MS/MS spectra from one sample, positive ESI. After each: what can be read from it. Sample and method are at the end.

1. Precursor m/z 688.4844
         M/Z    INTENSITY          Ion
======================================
     57.0340           55     C3H5O+
     59.0498          999     C3H7O+
     73.0656           73     C4H9O+
     89.0598           41    C4H9O2+
    103.0757          116   C5H11O2+
    117.0914          116   C6H13O2+
    131.0703          493   C6H11O3+
Assignment: Ion C33H70NO13+, likely [M+NH4]+ of C33H66O13; structure open. Likely class: Organooxygen compounds. Estimated probability 0.95. RT 9.0 min.
Structure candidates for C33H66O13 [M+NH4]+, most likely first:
CC(O)COC(C)COC(C)COC(C)COC(C)COC(C)COC(C)COC(C)COC(C)COC(C)COC(C)C(=O)O (in silico) (0.10)
CC(O)COC(C)COC(C)COC(C)COC(C)COC(C)COC(C)COC(C)COC(C)COC(C)COCCC(=O)O (0.08)
something else (0.82)

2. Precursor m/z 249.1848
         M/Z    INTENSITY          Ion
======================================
     55.0185          189     C3H3O+
     59.0498          141     C3H7O+
     95.0857          149     C7H11+
    107.0857          216     C8H11+
    109.1014          126     C8H13+
    119.0856          254     C9H11+
    121.1013          130     C9H13+
    123.1166          136     C9H15+
    133.1012          133    C10H13+
    147.1167          267    C11H15+
    149.1327          258    C11H17+
    159.0204          206
    173.1325          212 C13H17+ (C3H8O2 lost)
    175.1115          139 C12H15O+ (C4H10O lost)
    189.1638          322 C14H21+ (C2H4O2 lost)
    191.1432          369 C13H19O+ (C3H6O lost)
    193.1227          290 C12H17O2+ (C4H8 lost)
    207.1752          276 C14H23O+ (C2H2O lost)
    213.0305          210
    217.7722          337
    231.1754          362 C16H23O+ (H2O lost)
    249.1846          999  precursor
Assignment: Composition C16H25O2+; not identified further. Estimated probability 0.99. RT 9.1 min.

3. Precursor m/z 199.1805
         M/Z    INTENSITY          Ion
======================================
     72.0451           48    C3H6NO+
     74.0970          999    C4H12N+
     83.0861           56     C6H11+
    100.0760          299 C5H10NO+ (C6H13N lost)
    128.9508           63
    157.1009           58
    199.1802          238  precursor
Assignment: Ion C11H23N2O+, likely [M+H]+ of C11H22N2O; structure open. Estimated probability 0.95. RT 9.1 min.
Structure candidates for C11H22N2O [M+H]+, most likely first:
3-cyclohexyl-1,1-diethylurea, CCN(CC)C(=O)NC1CCCCC1 (0.20)
something else (0.80)

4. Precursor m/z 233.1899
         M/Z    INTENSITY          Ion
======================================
     91.0547          999      C7H7+
     95.0859          143     C7H11+
    105.0703          268      C8H9+
    113.0961           74    C7H13O+
    117.0704           62      C9H9+
    119.0857          115     C9H11+
    121.1010           84     C9H13+
    129.0697           98
    131.0851           87    C10H11+
    133.1008           59    C10H13+
    145.1008           79 C11H13+ (C5H12O lost)
    151.0752           87
    155.0854          258
    173.1328           69 C13H17+ (C3H8O lost)
    191.0851           95
    191.1428          221 C13H19O+ (C3H6 lost)
    204.0951          121
    205.1021          181
    215.1792           70 C16H23+ (H2O lost)
    218.1082          102
    221.8924           81
    233.1893          138  precursor
Assignment: Composition C16H25O+; not identified further. Estimated probability 1.00. RT 9.1 min.

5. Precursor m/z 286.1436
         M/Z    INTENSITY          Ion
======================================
     69.0704           51      C5H9+
    112.0760           66 C6H10NO+ from *C(=O)N1CCCCC1
    115.0544           50      C9H7+
    135.0440          207    C8H7O2+
    143.0488           65    C10H7O+
    171.0441           89   C11H7O2+
    173.0593           49 C11H9O2+ from *C=CC=Cc1ccc2c(c1)OCO2
    201.0546          999 C12H9O3+ from *C(=O)C=CC=Cc1ccc2c(c1)OCO2
    286.1437          299  precursor
Assignment: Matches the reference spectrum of Piperine. Formula C17H19NO3, ion [M+H]+, structure O=C(C=CC=Cc1ccc2c(c1)OCO2)N1CCCCC1. RT 9.1 min.

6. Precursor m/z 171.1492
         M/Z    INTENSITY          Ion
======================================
     55.0550          131      C4H7+
     72.0450          957 C3H6NO+ (C6H13N lost)
     83.0861          265 C6H11+ (C3H8N2O lost)
     89.0714          999 C3H9N2O+ (C6H10 lost)
    148.9768           58
    171.1492          870  precursor
Assignment: Ion C9H19N2O+, likely [M+H]+ of C9H18N2O; structure open. Estimated probability 0.91. RT 9.1 min.
Structure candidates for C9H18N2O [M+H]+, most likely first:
3-Cyclohexyl-1,1-dimethylurea, CN(C)C(=O)NC1CCCCC1 (0.24)
something else (0.76)

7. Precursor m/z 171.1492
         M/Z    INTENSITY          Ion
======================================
     55.0549          100      C4H7+
     72.0450          938 C3H6NO+ (C6H13N lost)
     83.0860          288 C6H11+ (C3H8N2O lost)
     89.0714          999 C3H9N2O+ (C6H10 lost)
    148.9774           50
    156.0935           40
    171.1493          899  precursor
Assignment: Ion C9H19N2O+, likely [M+H]+ of C9H18N2O; structure open. Estimated probability 0.90. RT 9.2 min.
Structure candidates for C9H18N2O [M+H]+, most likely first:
3-Cyclohexyl-1,1-dimethylurea, CN(C)C(=O)NC1CCCCC1 (0.24)
something else (0.76)

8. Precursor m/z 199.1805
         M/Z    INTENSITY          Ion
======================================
     55.0547           47      C4H7+
     72.0448           55    C3H6NO+
     74.0971          999    C4H12N+
     83.0861           86     C6H11+
    100.0762          300 C5H10NO+ (C6H13N lost)
    128.9505           40
    157.1011           48
    199.1803          240  precursor
Assignment: Ion C11H23N2O+, likely [M+H]+ of C11H22N2O; structure open. Estimated probability 0.96. RT 9.2 min.
Structure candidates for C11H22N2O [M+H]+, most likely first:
3-cyclohexyl-1,1-diethylurea, CCN(CC)C(=O)NC1CCCCC1 (0.20)
something else (0.80)

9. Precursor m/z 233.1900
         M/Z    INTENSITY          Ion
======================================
     59.0497          122     C3H7O+
     69.0704           77      C5H9+
     95.0860          306     C7H11+
    105.0702          148      C8H9+
    107.0856           70     C8H11+
    109.1017          112     C8H13+
    113.0963          360    C7H13O+
    119.0857          433     C9H11+
    121.1012          115     C9H13+
    133.1009          126    C10H13+
    151.0755          174
    159.1163          114 C12H15+ (C4H10O lost)
    163.1116           69 C11H15O+ (C5H10 lost)
    173.1325           99 C13H17+ (C3H8O lost)
    175.1479          107 C13H19+ (C3H6O lost)
    177.1274          233 C12H17O+ (C4H8 lost)
    187.1479           72 C14H19+ (C2H6O lost)
    189.1633           99 C14H21+ (C2H4O lost)
    191.1431          999 C13H19O+ (C3H6 lost)
    191.1796           70 C14H23+ (C2H2O lost)
    215.1790          168 C16H23+ (H2O lost)
    233.1902          417  precursor
Assignment: Composition C16H25O+; not identified further. Estimated probability 1.00. RT 9.3 min.

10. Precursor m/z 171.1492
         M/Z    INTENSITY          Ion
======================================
     55.0550          107      C4H7+
     72.0450          960 C3H6NO+ (C6H13N lost)
     83.0860          282 C6H11+ (C3H8N2O lost)
     89.0714          999 C3H9N2O+ (C6H10 lost)
    143.0857           41
    148.9763           45
    171.1492          930  precursor
Assignment: Ion C9H19N2O+, likely [M+H]+ of C9H18N2O; structure open. Estimated probability 0.90. RT 9.3 min.
Structure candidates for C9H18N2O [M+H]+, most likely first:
3-Cyclohexyl-1,1-dimethylurea, CN(C)C(=O)NC1CCCCC1 (0.24)
something else (0.76)

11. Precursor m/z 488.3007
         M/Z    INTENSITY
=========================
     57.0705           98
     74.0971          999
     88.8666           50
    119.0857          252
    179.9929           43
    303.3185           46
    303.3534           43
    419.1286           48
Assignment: Unassigned. RT 9.3 min.

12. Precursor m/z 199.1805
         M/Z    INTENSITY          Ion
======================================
     72.0448           60    C3H6NO+
     74.0970          999    C4H12N+
     83.0859           69     C6H11+
    100.0761          299 C5H10NO+ (C6H13N lost)
    146.9608           43
    157.1008           50
    199.1807          235  precursor
Assignment: Ion C11H23N2O+, likely [M+H]+ of C11H22N2O; structure open. Estimated probability 0.95. RT 9.3 min.
Structure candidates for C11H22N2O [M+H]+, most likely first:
3-cyclohexyl-1,1-diethylurea, CCN(CC)C(=O)NC1CCCCC1 (0.20)
something else (0.80)

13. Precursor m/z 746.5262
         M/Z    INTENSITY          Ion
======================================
     57.0340           62     C3H5O+
     59.0498          999     C3H7O+
     69.0705           76      C5H9+
     87.0810           42    C5H11O+
    103.0756          115   C5H11O2+
    117.0916          134   C6H13O2+
    131.0706          462   C6H11O3+
    649.4427           40
Assignment: Ion C36H76NO14+, likely [M+NH4]+ of C36H72O14; structure open. Estimated probability 0.92. RT 9.3 min.
Structure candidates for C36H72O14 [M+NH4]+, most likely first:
CC(O)COC(C)COC(C)COC(C)COC(C)COC(C)COC(C)COC(C)COC(C)COC(C)COC(C)COCCC(=O)O (0.15)
something else (0.85)

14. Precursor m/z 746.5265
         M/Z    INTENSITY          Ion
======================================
     57.0342           49     C3H5O+
     59.0499          999     C3H7O+
     73.0654           56     C4H9O+
    103.0757          119   C5H11O2+
    117.0914           97   C6H13O2+
    131.0704          500   C6H11O3+
    218.0645           73
Assignment: Ion C36H76NO14+, likely [M+NH4]+ of C36H72O14; structure open. Likely class: Organooxygen compounds. Estimated probability 0.92. RT 9.4 min.
Structure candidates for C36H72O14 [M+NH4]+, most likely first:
CC(O)COC(C)COC(C)COC(C)COC(C)COC(C)COC(C)COC(C)COC(C)COC(C)COC(C)COCCC(=O)O (0.16)
something else (0.84)

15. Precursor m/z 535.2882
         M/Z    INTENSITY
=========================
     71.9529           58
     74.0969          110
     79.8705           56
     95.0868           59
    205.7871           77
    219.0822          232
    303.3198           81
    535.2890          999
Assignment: Not annotated. RT 9.4 min.

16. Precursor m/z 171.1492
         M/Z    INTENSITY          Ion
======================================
     55.0549          109      C4H7+
     72.0450          883 C3H6NO+ (C6H13N lost)
     83.0860          241 C6H11+ (C3H8N2O lost)
     89.0714          999 C3H9N2O+ (C6H10 lost)
    171.1493          866  precursor
Assignment: Ion C9H19N2O+, likely [M+H]+ of C9H18N2O; structure open. Estimated probability 0.90. RT 9.5 min.
Structure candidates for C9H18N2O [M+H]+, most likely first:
3-Cyclohexyl-1,1-dimethylurea, CN(C)C(=O)NC1CCCCC1 (0.24)
something else (0.76)

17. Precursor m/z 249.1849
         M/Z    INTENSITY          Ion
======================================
     55.0186          176     C3H3O+
     57.0707           92      C4H9+
     69.0705           69      C5H9+
     71.0498          191     C4H7O+
     93.0703           91      C7H9+
     95.0863           78     C7H11+
    102.9947           74
    105.0704           81      C8H9+
    119.0857          110     C9H11+
    121.1013          321     C9H13+
    131.0258           72
    133.1016          141    C10H13+
    135.1168           90    C10H15+
    147.1167          102    C11H15+
    159.0207          121
    161.0967          112 C11H13O+ (C5H12O lost)
    177.0306           70
    179.1429          364 C12H19O+ (C4H6O lost)
    189.1650           67 C14H21+ (C2H4O2 lost)
    213.0310          222
    231.1740          171 C16H23O+ (H2O lost)
    249.1850          999  precursor
Assignment: Composition C16H25O2+; not identified further. Estimated probability 1.00. RT 9.5 min.

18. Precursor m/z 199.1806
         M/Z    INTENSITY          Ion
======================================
     72.0450           60    C3H6NO+
     74.0971          999    C4H12N+
     83.0860           83     C6H11+
    100.0760          296 C5H10NO+ (C6H13N lost)
    143.0857           67
    157.1013           76
    171.1180           49
    199.1809          229  precursor
Assignment: Ion C11H23N2O+, likely [M+H]+ of C11H22N2O; structure open. Estimated probability 0.95. RT 9.5 min.
Structure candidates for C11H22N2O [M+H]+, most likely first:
3-cyclohexyl-1,1-diethylurea, CCN(CC)C(=O)NC1CCCCC1 (0.20)
something else (0.80)

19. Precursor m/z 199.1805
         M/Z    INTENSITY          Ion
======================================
     55.0549           51      C4H7+
     69.0704           85      C5H9+
     72.0450           49    C3H6NO+
     74.0970          999    C4H12N+
     83.0863           97     C6H11+
    100.0760          298 C5H10NO+ (C6H13N lost)
    143.0853           55
    157.1009          106
    171.1172           42
    199.1813          182  precursor
Assignment: Ion C11H23N2O+, likely [M+H]+ of C11H22N2O; structure open. Likely class: Organic carbonic acids and derivatives. Estimated probability 0.95. RT 9.6 min.
Structure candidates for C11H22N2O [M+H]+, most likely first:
3-cyclohexyl-1,1-diethylurea, CCN(CC)C(=O)NC1CCCCC1 (0.20)
something else (0.80)

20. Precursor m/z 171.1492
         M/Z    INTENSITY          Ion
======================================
     55.0549          114      C4H7+
     72.0450          949 C3H6NO+ (C6H13N lost)
     83.0861          243 C6H11+ (C3H8N2O lost)
     89.0715          999 C3H9N2O+ (C6H10 lost)
    171.1492          872  precursor
Assignment: Ion C9H19N2O+, likely [M+H]+ of C9H18N2O; structure open. Estimated probability 0.91. RT 9.7 min.
Structure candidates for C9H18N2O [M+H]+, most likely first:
3-Cyclohexyl-1,1-dimethylurea, CN(C)C(=O)NC1CCCCC1 (0.24)
something else (0.76)

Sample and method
Source given for the study: environmental samples
Instrument: Q Exactive HF
Preparation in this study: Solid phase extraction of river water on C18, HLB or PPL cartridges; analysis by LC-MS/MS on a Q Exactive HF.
Run details: material: river water dissolved organic matter; extract: C18 solid phase extraction
Study: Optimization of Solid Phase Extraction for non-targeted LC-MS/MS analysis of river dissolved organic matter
